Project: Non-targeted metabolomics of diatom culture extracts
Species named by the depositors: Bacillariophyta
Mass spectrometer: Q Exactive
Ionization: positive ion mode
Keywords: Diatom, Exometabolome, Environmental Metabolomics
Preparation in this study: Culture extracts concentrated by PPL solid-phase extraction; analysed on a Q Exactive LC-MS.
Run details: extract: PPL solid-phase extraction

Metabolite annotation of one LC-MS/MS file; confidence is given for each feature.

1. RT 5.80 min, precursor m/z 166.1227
Mz=83.086, i=101, assignment=C6H11+ loss of C4H5NO
Mz=84.045, i=887, assignment=C4H6NO+ loss of C6H10
Mz=166.122, i=1000, assignment=precursor
ID: The ion is C10H16NO+.

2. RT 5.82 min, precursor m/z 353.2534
Mz=95.086, i=50, assignment=C7H11+
Mz=97.065, i=59, assignment=C6H9O+
Mz=101.060, i=151, assignment=C5H9O2+
Mz=102.055, i=70
Mz=103.076, i=1000, assignment=C5H11O2+
Mz=107.086, i=56, assignment=C8H11+
Mz=109.065, i=70, assignment=C7H9O+
Mz=115.076, i=82, assignment=C6H11O2+
Mz=117.091, i=292, assignment=C6H13O2+
Mz=119.086, i=47, assignment=C9H11+
Mz=121.101, i=51
Mz=123.081, i=91
Mz=135.080, i=50, assignment=C9H11O+
Mz=139.075, i=46, assignment=C8H11O2+
Mz=159.117, i=51, assignment=C12H15+ loss of C5H22O7
Mz=161.117, i=228, assignment=C8H17O3+ loss of C9H20O4
Mz=175.133, i=54, assignment=C9H19O3+ loss of C8H18O4
Mz=201.128, i=47
Mz=219.159, i=51, assignment=C11H23O4+ loss of C6H14O3
Mz=243.138, i=69
Mz=271.133, i=71
Mz=275.128, i=47
Mz=289.144, i=110
Mz=307.154, i=60
Mz=317.138, i=89
Mz=317.175, i=65
Mz=335.149, i=98
Mz=335.185, i=56
ID: Ion C17H37O7+, likely [M+H]+ of C17H36O7; structure open.

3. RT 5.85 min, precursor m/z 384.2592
Mz=87.045, i=829, assignment=C4H7O2+
Mz=89.060, i=122, assignment=C4H9O2+
Mz=101.060, i=1000, assignment=C5H9O2+
Mz=103.076, i=210, assignment=C5H11O2+
Mz=115.076, i=61, assignment=C6H11O2+
Mz=117.055, i=863, assignment=C5H9O3+
Mz=117.091, i=76, assignment=C6H13O2+
Mz=131.070, i=526, assignment=C6H11O3+
Mz=133.086, i=38
Mz=147.102, i=65, assignment=C7H15O3+
Mz=161.117, i=31
Mz=175.097, i=72, assignment=C8H15O4+
Mz=233.138, i=31
Mz=243.139, i=30
Mz=257.153, i=39
Mz=285.148, i=58
Mz=303.122, i=42
Mz=303.159, i=102
Mz=313.143, i=43
Mz=321.132, i=47
Mz=321.169, i=56
Mz=331.117, i=31
Mz=331.153, i=101
Mz=349.126, i=73
Mz=349.164, i=147
Mz=367.137, i=52
Mz=367.175, i=77
Mz=367.232, i=114
ID: Ion C17H38NO8+, likely [M+NH4]+ of C17H34O8; structure open.

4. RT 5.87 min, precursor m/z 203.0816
Mz=157.076, i=109, assignment=C10H9N2+ loss of CH2O2
Mz=159.092, i=344, assignment=C10H11N2+ loss of CO2
Mz=175.087, i=1000, assignment=C10H11N2O+ loss of CO
Mz=203.082, i=375, assignment=precursor
ID: Ion C11H11N2O2+, likely [M+H]+ of C11H10N2O2; structure open.
Possible structures for C11H10N2O2 [M+H]+ (probability): 0.29 6,7-dimethylquinoxaline-2-carboxylic acid, Cc1cc2ncc(C(=O)O)nc2cc1C; 0.71 not listed

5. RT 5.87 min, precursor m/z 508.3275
Mz=81.034, i=20
Mz=81.071, i=37, assignment=C6H9+
Mz=82.066, i=25, assignment=C5H8N+
Mz=91.055, i=28, assignment=C7H7+
Mz=93.070, i=53, assignment=C7H9+
Mz=95.050, i=23
Mz=95.086, i=22
Mz=105.070, i=23
Mz=107.086, i=25, assignment=C8H11+
Mz=109.065, i=32, assignment=C7H9O+
Mz=110.097, i=620, assignment=C7H12N+
Mz=119.086, i=21
Mz=121.065, i=24
Mz=123.081, i=22
Mz=133.101, i=19
Mz=135.081, i=19
Mz=145.101, i=22
Mz=150.128, i=21
Mz=151.075, i=20
Mz=157.101, i=20
Mz=161.096, i=19
Mz=416.316, i=49, assignment=C26H42NO3+ loss of C2H4O4
Mz=434.327, i=110, assignment=C26H44NO4+ loss of C2H2O3
Mz=454.296, i=21
Mz=472.307, i=173, assignment=C28H42NO5+ loss of 2 H2O
Mz=473.169, i=21
Mz=490.317, i=608, assignment=C28H44NO6+ loss of H2O
Mz=508.327, i=1000, assignment=precursor
ID: The ion is C28H46NO7+.

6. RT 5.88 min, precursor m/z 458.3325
Mz=75.045, i=238, assignment=C3H7O2+
Mz=85.065, i=36
Mz=87.045, i=85, assignment=C4H7O2+
Mz=89.060, i=808, assignment=C4H9O2+
Mz=97.065, i=80, assignment=C6H9O+
Mz=99.081, i=115, assignment=C6H11O+
Mz=101.060, i=211, assignment=C5H9O2+
Mz=101.097, i=43, assignment=C6H13O+
Mz=103.076, i=1000, assignment=C5H11O2+
Mz=113.060, i=103, assignment=C6H9O2+
Mz=115.076, i=292, assignment=C6H11O2+
Mz=117.091, i=322, assignment=C6H13O2+
Mz=133.086, i=612, assignment=C6H13O3+
Mz=145.086, i=38
Mz=147.102, i=474, assignment=C7H15O3+
Mz=161.117, i=302, assignment=C8H17O3+
Mz=173.117, i=201, assignment=C9H17O3+
Mz=175.133, i=65, assignment=C9H19O3+
Mz=191.128, i=290, assignment=C9H19O4+
Mz=205.143, i=211, assignment=C10H21O4+
Mz=219.159, i=88, assignment=C11H23O4+
Mz=223.154, i=35
Mz=249.170, i=120, assignment=C12H25O5+
Mz=263.185, i=64
Mz=267.180, i=40
Mz=307.211, i=64
Mz=383.264, i=65
Mz=441.306, i=287
ID: Ion C21H48NO9+, likely [M+NH4]+ of C21H44O9; structure open. Class: Organooxygen compounds.

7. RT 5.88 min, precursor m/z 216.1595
Mz=79.055, i=23
Mz=81.070, i=39
Mz=93.070, i=50, assignment=C7H9+ loss of C4H13NO3
Mz=95.086, i=41, assignment=C7H11+ loss of C4H11NO3
Mz=97.065, i=60, assignment=C6H9O+ loss of C5H13NO2
Mz=100.076, i=23
Mz=107.086, i=89, assignment=C8H11+ loss of C3H11NO3
Mz=109.101, i=26
Mz=111.081, i=24
Mz=111.117, i=30
Mz=114.092, i=23
Mz=121.101, i=62
Mz=123.081, i=49
Mz=135.117, i=293, assignment=C10H15+ loss of CH7NO3
Mz=141.091, i=102, assignment=C8H13O2+ loss of C3H9NO
Mz=145.101, i=32
Mz=152.143, i=208, assignment=C10H18N+ loss of CH2O2 + H2O
Mz=153.127, i=166, assignment=C10H17O+ loss of CH5NO2
Mz=163.112, i=109, assignment=C11H15O+ loss of 2 H2O + NH3
Mz=170.154, i=81, assignment=C10H20NO+ loss of CH2O2
Mz=180.138, i=69, assignment=C11H18NO+ loss of 2 H2O
Mz=181.122, i=252, assignment=C11H17O2+ loss of H2O + NH3
Mz=198.149, i=1000, assignment=C11H20NO2+ loss of H2O
Mz=199.133, i=67, assignment=C11H19O3+ loss of NH3
ID: Ion C11H22NO3+, likely [M+H]+ of C11H21NO3; structure open.
Possible structures for C11H21NO3 [M+H]+ (probability): 0.19 11-amino-11-oxoundecanoic acid, NC(=O)CCCCCCCCCC(=O)O (in silico); 0.03 11-amino-2-oxoundecanoic acid, NCCCCCCCCCC(=O)C(=O)O; 0.78 not listed

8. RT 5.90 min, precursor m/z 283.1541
Mz=95.086, i=163, assignment=C7H11+ loss of C8H12O5
Mz=97.065, i=223, assignment=C6H9O+ loss of C9H14O4
Mz=107.086, i=165, assignment=C8H11+ loss of C7H12O5
Mz=109.065, i=207, assignment=C7H9O+ loss of C8H14O4
Mz=111.081, i=151, assignment=C7H11O+ loss of C8H12O4
Mz=113.060, i=210, assignment=C6H9O2+ loss of C9H14O3
Mz=121.101, i=201
Mz=123.081, i=1000
Mz=135.080, i=146, assignment=C9H11O+ loss of C6H12O4
Mz=137.096, i=203, assignment=C9H13O+ loss of C6H10O4
Mz=139.075, i=192, assignment=C8H11O2+ loss of C7H12O3
Mz=149.096, i=181, assignment=C10H13O+ loss of C5H10O4
Mz=159.117, i=217, assignment=C12H15+ loss of C3H8O5
Mz=161.096, i=151, assignment=C11H13O+ loss of C4H10O4
Mz=177.127, i=182, assignment=C12H17O+ loss of C3H6O4
Mz=179.107, i=152, assignment=C11H15O2+ loss of C4H8O3
Mz=187.112, i=242, assignment=C13H15O+ loss of C2H8O4
Mz=195.138, i=225, assignment=C12H19O2+ loss of C3H4O3
Mz=201.127, i=159, assignment=C14H17O+ loss of CH6O4
Mz=205.122, i=173, assignment=C13H17O2+ loss of C2H6O3
Mz=207.138, i=220, assignment=C13H19O2+ loss of C2H4O3
Mz=219.138, i=271, assignment=C14H19O2+ loss of CH2O2 + H2O
Mz=225.112, i=154, assignment=C12H17O4+ loss of C3H6O
Mz=229.122, i=219, assignment=C15H17O2+ loss of 3 H2O
Mz=237.148, i=261
Mz=247.133, i=318, assignment=C15H19O3+ loss of 2 H2O
Mz=265.143, i=366, assignment=C15H21O4+ loss of H2O
Mz=283.153, i=210, assignment=precursor
ID: The ion is C15H23O5+.

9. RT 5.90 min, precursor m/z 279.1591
Mz=87.045, i=119, assignment=C4H7O2+ loss of C12H16O2
Mz=107.086, i=119, assignment=C8H11+ loss of C8H12O4
Mz=109.065, i=133, assignment=C7H9O+ loss of C9H14O3
Mz=119.086, i=116, assignment=C9H11+ loss of C7H12O4
Mz=123.081, i=131
Mz=133.101, i=108, assignment=C10H13+ loss of C6H10O4
Mz=135.081, i=126, assignment=C9H11O+ loss of C7H12O3
Mz=137.060, i=227, assignment=C8H9O2+ loss of C8H14O2
Mz=145.086, i=481, assignment=C7H13O3+ loss of C9H10O
Mz=159.117, i=142, assignment=C12H15+ loss of C4H8O4
Mz=161.096, i=125, assignment=C11H13O+ loss of C5H10O3
Mz=173.096, i=100, assignment=C12H13O+ loss of C4H10O3
Mz=173.133, i=104, assignment=C13H17+ loss of C3H6O4
Mz=175.112, i=189, assignment=C12H15O+ loss of C4H8O3
Mz=177.091, i=116, assignment=C11H13O2+ loss of C5H10O2
Mz=187.112, i=102, assignment=C13H15O+ loss of C3H8O3
Mz=193.122, i=128, assignment=C12H17O2+ loss of C4H6O2
Mz=201.127, i=141, assignment=C14H17O+ loss of C2H6O3
Mz=215.107, i=124, assignment=C14H15O2+ loss of C2H8O2
Mz=215.143, i=113
Mz=219.138, i=142, assignment=C14H19O2+ loss of C2H4O2
Mz=221.116, i=189
Mz=233.118, i=130, assignment=C14H17O3+ loss of C2H6O
Mz=233.154, i=125, assignment=C15H21O2+ loss of CH2O2
Mz=243.139, i=154, assignment=C16H19O2+ loss of 2 H2O
Mz=261.113, i=146
Mz=261.149, i=272, assignment=C16H21O3+ loss of H2O
Mz=279.160, i=1000, assignment=precursor
ID: The ion is C16H23O4+.

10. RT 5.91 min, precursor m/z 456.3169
Mz=75.045, i=437, assignment=C3H7O2+
Mz=81.071, i=37
Mz=87.045, i=53, assignment=C4H7O2+
Mz=89.060, i=54, assignment=C4H9O2+
Mz=95.050, i=41, assignment=C6H7O+
Mz=97.065, i=270, assignment=C6H9O+
Mz=99.081, i=123, assignment=C6H11O+
Mz=101.060, i=186, assignment=C5H9O2+
Mz=103.076, i=98, assignment=C5H11O2+
Mz=113.060, i=258, assignment=C6H9O2+
Mz=115.076, i=1000, assignment=C6H11O2+
Mz=117.091, i=155, assignment=C6H13O2+
Mz=131.070, i=495, assignment=C6H11O3+
Mz=133.086, i=184, assignment=C6H13O3+
Mz=171.102, i=75, assignment=C9H15O3+
Mz=173.117, i=271, assignment=C9H17O3+
Mz=189.112, i=208, assignment=C9H17O4+
Mz=191.128, i=76, assignment=C9H19O4+
Mz=201.112, i=80, assignment=C10H17O4+
Mz=231.159, i=49
Mz=247.154, i=78, assignment=C12H23O5+
Mz=357.169, i=68
Mz=375.142, i=39
Mz=375.180, i=59
Mz=385.164, i=47
Mz=403.176, i=95
Mz=421.142, i=40
Mz=421.192, i=108
ID: Ion C21H46NO9+, likely [M+NH4]+ of C21H42O9; structure open.

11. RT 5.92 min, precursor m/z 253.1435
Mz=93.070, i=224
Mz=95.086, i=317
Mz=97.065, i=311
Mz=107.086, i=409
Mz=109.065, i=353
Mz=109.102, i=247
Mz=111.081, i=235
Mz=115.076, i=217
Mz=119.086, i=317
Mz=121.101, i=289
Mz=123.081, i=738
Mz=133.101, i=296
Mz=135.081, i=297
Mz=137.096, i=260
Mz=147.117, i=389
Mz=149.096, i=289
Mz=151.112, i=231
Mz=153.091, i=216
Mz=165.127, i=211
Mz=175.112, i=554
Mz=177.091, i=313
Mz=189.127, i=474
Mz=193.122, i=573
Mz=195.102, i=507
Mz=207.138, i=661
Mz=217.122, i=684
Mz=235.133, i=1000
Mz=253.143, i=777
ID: Unknown.

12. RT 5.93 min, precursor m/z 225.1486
Mz=81.070, i=116, assignment=C6H9+ loss of C7H12O3
Mz=85.029, i=679, assignment=C4H5O2+ loss of C9H16O
Mz=95.086, i=156, assignment=C7H11+ loss of C6H10O3
Mz=97.065, i=155, assignment=C6H9O+ loss of C7H12O2
Mz=107.086, i=249, assignment=C8H11+ loss of C5H10O3
Mz=109.065, i=169, assignment=C7H9O+ loss of C6H12O2
Mz=109.101, i=145, assignment=C8H13+ loss of C5H8O3
Mz=113.060, i=172, assignment=C6H9O2+ loss of C7H12O
Mz=119.086, i=175, assignment=C9H11+ loss of C4H10O3
Mz=121.101, i=283
Mz=123.081, i=227
Mz=123.117, i=632, assignment=C9H15+ loss of C4H6O3
Mz=125.060, i=237, assignment=C7H9O2+ loss of C6H12O
Mz=133.101, i=135, assignment=C10H13+ loss of C3H8O3
Mz=137.096, i=172, assignment=C9H13O+ loss of C4H8O2
Mz=147.117, i=175, assignment=C11H15+ loss of C2H6O3
Mz=149.096, i=306, assignment=C10H13O+ loss of C3H8O2
Mz=151.075, i=238, assignment=C9H11O2+ loss of C4H10O
Mz=161.132, i=170, assignment=C12H17+ loss of CH2O2 + H2O
Mz=165.091, i=160, assignment=C10H13O2+ loss of C3H8O
Mz=165.127, i=160, assignment=C11H17O+ loss of C2H4O2
Mz=169.086, i=214, assignment=C9H13O3+ loss of C4H8
Mz=179.107, i=213, assignment=C11H15O2+ loss of C2H6O
Mz=179.143, i=131, assignment=C12H19O+ loss of CH2O2
Mz=189.127, i=220, assignment=C13H17O+ loss of 2 H2O
Mz=207.102, i=162
Mz=207.138, i=816, assignment=C13H19O2+ loss of H2O
Mz=225.148, i=1000, assignment=precursor
ID: Ion C13H21O3+, likely [M+H]+ of C13H20O3; structure open.

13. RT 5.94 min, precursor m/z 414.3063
Mz=87.045, i=43, assignment=C4H7O2+
Mz=89.060, i=1000, assignment=C4H9O2+
Mz=101.060, i=116, assignment=C5H9O2+
Mz=102.055, i=20
Mz=103.076, i=733, assignment=C5H11O2+
Mz=115.076, i=36
Mz=117.091, i=127, assignment=C6H13O2+
Mz=147.102, i=507, assignment=C7H15O3+
Mz=161.117, i=244, assignment=C8H17O3+
Mz=175.133, i=35
Mz=205.143, i=154, assignment=C10H21O4+
Mz=219.159, i=65, assignment=C11H23O4+ loss of C8H21NO4
Mz=263.185, i=27
Mz=315.159, i=21
Mz=333.170, i=25
Mz=354.257, i=38
Mz=361.165, i=29
Mz=379.137, i=20
Mz=379.176, i=37
Mz=397.279, i=155
ID: Ion C19H44NO8+, likely [M+NH4]+ of C19H40O8; structure open. Class: Organooxygen compounds.

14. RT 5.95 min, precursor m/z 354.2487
Mz=83.050, i=87, assignment=C5H7O+
Mz=87.045, i=192, assignment=C4H7O2+
Mz=89.060, i=135, assignment=C4H9O2+
Mz=97.065, i=207, assignment=C6H9O+
Mz=97.102, i=64, assignment=C7H13+
Mz=101.060, i=1000, assignment=C5H9O2+
Mz=103.076, i=255, assignment=C5H11O2+
Mz=115.076, i=875, assignment=C6H11O2+
Mz=117.091, i=231, assignment=C6H13O2+
Mz=125.096, i=120, assignment=C8H13O+
Mz=145.086, i=53, assignment=C7H13O3+
Mz=159.102, i=73, assignment=C8H15O3+ loss of C8H21NO4
Mz=161.118, i=73, assignment=C8H17O3+ loss of C8H19NO4
Mz=169.122, i=221, assignment=C10H17O2+ loss of C6H19NO5
Mz=187.133, i=47, assignment=C10H19O3+ loss of C6H17NO4
Mz=223.154, i=124, assignment=C10H23O5+ loss of C6H13NO2
Mz=231.159, i=57
Mz=237.170, i=306, assignment=C11H25O5+ loss of C5H11NO2
Mz=251.185, i=154, assignment=C12H27O5+ loss of C4H9NO2
Mz=261.170, i=80, assignment=C13H25O5+ loss of C3H11NO2
Mz=273.148, i=88
Mz=291.159, i=73
Mz=301.143, i=95
Mz=319.117, i=51
Mz=319.154, i=195
Mz=319.214, i=130, assignment=C16H31O6+ loss of H2O + NH3
Mz=337.127, i=51
Mz=337.164, i=187
ID: Ion C16H36NO7+, likely [M+NH4]+ of C16H32O7; structure open.

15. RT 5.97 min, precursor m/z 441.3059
Mz=75.045, i=615, assignment=C3H7O2+
Mz=81.071, i=76, assignment=C6H9+
Mz=85.065, i=75, assignment=C5H9O+
Mz=87.045, i=76, assignment=C4H7O2+
Mz=89.060, i=819, assignment=C4H9O2+
Mz=91.040, i=78, assignment=C3H7O3+
Mz=95.050, i=91, assignment=C6H7O+
Mz=95.086, i=81, assignment=C7H11+
Mz=97.065, i=229, assignment=C6H9O+
Mz=99.081, i=236, assignment=C6H11O+
Mz=101.060, i=253, assignment=C5H9O2+
Mz=103.076, i=898, assignment=C5H11O2+
Mz=107.086, i=95, assignment=C8H11+
Mz=109.065, i=116, assignment=C7H9O+
Mz=113.060, i=222, assignment=C6H9O2+
Mz=115.076, i=508, assignment=C6H11O2+
Mz=117.091, i=430, assignment=C6H13O2+
Mz=119.086, i=91, assignment=C9H11+
Mz=121.101, i=82
Mz=123.081, i=119
Mz=133.086, i=1000, assignment=C6H13O3+
Mz=135.081, i=81, assignment=C9H11O+
Mz=147.102, i=419, assignment=C7H15O3+
Mz=161.117, i=223, assignment=C8H17O3+
Mz=173.118, i=330, assignment=C9H17O3+
Mz=175.133, i=86, assignment=C9H19O3+
Mz=191.128, i=364, assignment=C9H19O4+
Mz=249.169, i=121
ID: Ion C21H45O9+, likely [M+H]+ of C21H44O9; structure open.

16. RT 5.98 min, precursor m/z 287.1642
Mz=81.071, i=50, assignment=C6H9+
Mz=85.065, i=61, assignment=C5H9O+
Mz=95.086, i=46, assignment=C7H11+ loss of C11H12O3
Mz=97.065, i=62, assignment=C6H9O+ loss of C12H14O2
Mz=107.086, i=45, assignment=C8H11+ loss of C10H12O3
Mz=109.065, i=50, assignment=C7H9O+ loss of C11H14O2
Mz=109.102, i=49, assignment=C8H13+ loss of C10H10O3
Mz=115.076, i=61, assignment=C6H11O2+ loss of C12H12O
Mz=119.086, i=42, assignment=C9H11+ loss of C9H12O3
Mz=121.102, i=40
Mz=123.081, i=67
Mz=128.082, i=76
Mz=133.101, i=42, assignment=C10H13+ loss of C8H10O3
Mz=135.044, i=191, assignment=C8H7O2+ loss of C10H16O
Mz=159.081, i=57, assignment=C11H11O+ loss of C7H12O2
Mz=161.096, i=47, assignment=C11H13O+ loss of C7H10O2
Mz=169.086, i=40, assignment=C9H13O3+ loss of C9H10
Mz=185.096, i=40, assignment=C13H13O+ loss of C5H10O2
Mz=189.091, i=42, assignment=C12H13O2+ loss of C6H10O
Mz=201.091, i=76, assignment=C13H13O2+ loss of C5H10O
Mz=203.107, i=58, assignment=C13H15O2+ loss of C5H8O
Mz=213.091, i=238, assignment=C14H13O2+ loss of C4H10O
Mz=223.133, i=32, assignment=C13H19O3+ loss of C5H4
Mz=227.143, i=61, assignment=C16H19O+ loss of C2H4O2
Mz=231.102, i=578, assignment=C14H15O3+ loss of C4H8
Mz=233.154, i=32, assignment=C15H21O2+ loss of C3H2O
Mz=269.154, i=307, assignment=C18H21O2+ loss of H2O
Mz=287.164, i=1000, assignment=precursor
ID: The ion is C18H23O3+.

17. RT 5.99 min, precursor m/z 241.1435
Mz=81.070, i=116, assignment=C6H9+ loss of C7H12O4
Mz=85.065, i=82, assignment=C5H9O+ loss of C8H12O3
Mz=93.070, i=70, assignment=C7H9+ loss of C6H12O4
Mz=95.086, i=103, assignment=C7H11+ loss of C6H10O4
Mz=97.065, i=125, assignment=C6H9O+ loss of C7H12O3
Mz=107.086, i=163, assignment=C8H11+ loss of C5H10O4
Mz=109.065, i=143, assignment=C7H9O+ loss of C6H12O3
Mz=109.102, i=92, assignment=C8H13+ loss of C5H8O4
Mz=113.060, i=239, assignment=C6H9O2+ loss of C7H12O2
Mz=119.086, i=90, assignment=C9H11+ loss of C4H10O4
Mz=121.101, i=155
Mz=123.081, i=246
Mz=127.076, i=92, assignment=C7H11O2+ loss of C6H10O2
Mz=135.117, i=172, assignment=C10H15+ loss of C3H6O4
Mz=137.096, i=98, assignment=C9H13O+ loss of C4H8O3
Mz=145.101, i=145, assignment=C11H13+ loss of C2H8O4
Mz=147.080, i=72, assignment=C10H11O+ loss of C3H10O3
Mz=159.117, i=245, assignment=C12H15+ loss of CH6O4
Mz=163.112, i=138, assignment=C11H15O+ loss of C2H6O3
Mz=165.091, i=165, assignment=C10H13O2+ loss of C3H8O2
Mz=177.127, i=576, assignment=C12H17O+ loss of CH2O2 + H2O
Mz=181.122, i=88, assignment=C11H17O2+ loss of C2H4O2
Mz=183.102, i=94, assignment=C10H15O3+ loss of C3H6O
Mz=187.112, i=236, assignment=C13H15O+ loss of 3 H2O
Mz=195.138, i=384, assignment=C12H19O2+ loss of CH2O2
Mz=205.122, i=1000, assignment=C13H17O2+ loss of 2 H2O
Mz=223.133, i=564, assignment=C13H19O3+ loss of H2O
Mz=241.143, i=256, assignment=precursor
ID: The ion is C13H21O4+.

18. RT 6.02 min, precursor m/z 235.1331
Mz=83.050, i=685, assignment=C5H7O+ loss of C9H12O2
Mz=95.086, i=97, assignment=C7H11+ loss of C7H8O3
Mz=99.045, i=130
Mz=105.070, i=113, assignment=C8H9+ loss of C6H10O3
Mz=107.086, i=146, assignment=C8H11+ loss of C6H8O3
Mz=109.065, i=572, assignment=C7H9O+ loss of C7H10O2
Mz=111.044, i=91, assignment=C6H7O2+ loss of C8H12O
Mz=119.086, i=153, assignment=C9H11+ loss of C5H8O3
Mz=121.101, i=83
Mz=123.081, i=285
Mz=131.086, i=85, assignment=C10H11+ loss of C4H8O3
Mz=133.101, i=149, assignment=C10H13+ loss of C4H6O3
Mz=135.080, i=91, assignment=C9H11O+ loss of C5H8O2
Mz=147.081, i=93, assignment=C10H11O+ loss of C4H8O2
Mz=147.117, i=172, assignment=C11H15+ loss of C3H4O3
Mz=151.075, i=627, assignment=C9H11O2+ loss of C5H8O
Mz=157.101, i=93, assignment=C12H13+ loss of C2H6O3
Mz=159.117, i=84, assignment=C12H15+ loss of C2H4O3
Mz=161.096, i=104, assignment=C11H13O+ loss of C3H6O2
Mz=171.117, i=151, assignment=C13H15+ loss of CH2O2 + H2O
Mz=175.112, i=301, assignment=C12H15O+ loss of C2H4O2
Mz=177.091, i=134
Mz=179.070, i=94
Mz=189.091, i=112
Mz=189.127, i=250, assignment=C13H17O+ loss of CH2O2
Mz=193.122, i=152, assignment=C12H17O2+ loss of C2H2O
Mz=217.122, i=264, assignment=C14H17O2+ loss of H2O
Mz=235.132, i=1000, assignment=precursor
ID: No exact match. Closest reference: 1,2-Dihydro-alpha-santonin, CC1=C2C3OC(=O)C(C)C3CCC2(C)CCC1=O ([M+H]+ 249.1485), shifted by -14.0157 (-CH2). Likely C14H18O3, observed as [M+H]+. The scaffold is a hypothesis.

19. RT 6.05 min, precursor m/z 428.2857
Mz=87.045, i=552, assignment=C4H7O2+
Mz=89.060, i=276, assignment=C4H9O2+
Mz=97.065, i=76, assignment=C6H9O+
Mz=101.060, i=475, assignment=C5H9O2+
Mz=103.039, i=540, assignment=C4H7O3+
Mz=103.076, i=361, assignment=C5H11O2+
Mz=109.065, i=71, assignment=C7H9O+
Mz=115.076, i=125, assignment=C6H11O2+
Mz=117.055, i=1000, assignment=C5H9O3+
Mz=117.091, i=299, assignment=C6H13O2+
Mz=123.081, i=74
Mz=131.071, i=223, assignment=C6H11O3+
Mz=133.086, i=146, assignment=C6H13O3+
Mz=161.082, i=123, assignment=C7H13O4+
Mz=161.117, i=112, assignment=C8H17O3+
Mz=175.133, i=92, assignment=C9H19O3+
Mz=329.144, i=92
Mz=329.181, i=108, assignment=C13H29O9+ loss of C6H13N
Mz=347.155, i=130
Mz=347.192, i=106
Mz=357.177, i=95
Mz=365.167, i=94
Mz=375.150, i=100
Mz=375.188, i=170
Mz=393.161, i=132
Mz=393.200, i=198
Mz=411.270, i=87
Mz=428.289, i=252, assignment=precursor
ID: Ion C19H42NO9+, likely [M+NH4]+ of C19H38O9; structure open. Class: Carboxylic acids and derivatives.

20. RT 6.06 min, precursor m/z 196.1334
Mz=105.070, i=25
Mz=107.086, i=27
Mz=122.096, i=25
Mz=133.065, i=20
Mz=150.091, i=102, assignment=C9H12NO+ loss of C2H6O
Mz=150.127, i=31
Mz=178.123, i=1000, assignment=C11H16NO+ loss of H2O
Mz=196.133, i=984, assignment=precursor
ID: The ion is C11H18NO2+.

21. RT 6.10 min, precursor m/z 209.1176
Mz=93.070, i=306, assignment=C7H9+ loss of C5H8O3
Mz=95.086, i=225, assignment=C7H11+ loss of C5H6O3
Mz=99.045, i=278, assignment=C5H7O2+ loss of C7H10O
Mz=105.070, i=201, assignment=C8H9+ loss of C4H8O3
Mz=107.086, i=554, assignment=C8H11+ loss of C4H6O3
Mz=109.065, i=407, assignment=C7H9O+ loss of C5H8O2
Mz=109.102, i=346, assignment=C8H13+ loss of C4H4O3
Mz=119.086, i=166, assignment=C9H11+ loss of C3H6O3
Mz=121.101, i=838
Mz=123.081, i=590
Mz=131.086, i=191, assignment=C10H11+ loss of C2H6O3
Mz=133.101, i=369, assignment=C10H13+ loss of C2H4O3
Mz=135.081, i=271, assignment=C9H11O+ loss of C3H6O2
Mz=135.117, i=390, assignment=C10H15+ loss of C2H2O3
Mz=139.039, i=566, assignment=C7H7O3+ loss of C5H10
Mz=139.112, i=426, assignment=C9H15O+ loss of C3H2O2
Mz=145.101, i=368, assignment=C11H13+ loss of CH2O2 + H2O
Mz=149.096, i=730, assignment=C10H13O+ loss of C2H4O2
Mz=149.133, i=292
Mz=151.075, i=332, assignment=C9H11O2+ loss of C3H6O
Mz=151.112, i=233, assignment=C10H15O+ loss of C2H2O2
Mz=153.091, i=210, assignment=C9H13O2+ loss of C3H4O
Mz=163.112, i=850, assignment=C11H15O+ loss of CH2O2
Mz=167.107, i=373, assignment=C10H15O2+ loss of C2H2O
Mz=173.133, i=266
Mz=191.107, i=786, assignment=C12H15O2+ loss of H2O
Mz=191.143, i=440
Mz=209.117, i=1000, assignment=precursor
ID: The ion is C12H17O3+.

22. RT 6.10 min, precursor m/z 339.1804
Mz=81.071, i=138, assignment=C6H9+
Mz=89.060, i=169, assignment=C4H9O2+
Mz=93.070, i=128, assignment=C7H9+
Mz=95.086, i=166, assignment=C7H11+
Mz=97.065, i=157, assignment=C6H9O+
Mz=107.086, i=177, assignment=C8H11+
Mz=109.065, i=245, assignment=C7H9O+
Mz=109.102, i=134, assignment=C8H13+
Mz=111.081, i=132, assignment=C7H11O+
Mz=119.086, i=128, assignment=C9H11+
Mz=121.065, i=1000, assignment=C8H9O+
Mz=121.101, i=162
Mz=123.081, i=392
Mz=133.101, i=138, assignment=C10H13+
Mz=135.081, i=141, assignment=C9H11O+
Mz=137.096, i=125, assignment=C9H13O+
Mz=139.075, i=142, assignment=C8H11O2+
Mz=149.096, i=134, assignment=C10H13O+ loss of C8H14O5
Mz=151.075, i=127, assignment=C9H11O2+ loss of C9H16O4
Mz=159.117, i=127, assignment=C12H15+ loss of C6H12O6
Mz=257.154, i=163, assignment=C17H21O2+ loss of CH6O4
Mz=275.128, i=140, assignment=C16H19O4+ loss of C2H8O2
Mz=275.164, i=179, assignment=C17H23O3+ loss of CH2O2 + H2O
Mz=285.149, i=138, assignment=C18H21O3+ loss of 3 H2O
Mz=303.159, i=264, assignment=C18H23O4+ loss of 2 H2O
Mz=321.133, i=136
Mz=321.170, i=308, assignment=C18H25O5+ loss of H2O
Mz=339.179, i=428, assignment=precursor
ID: Ion C18H27O6+, likely [M+H]+ of C18H26O6; structure open.
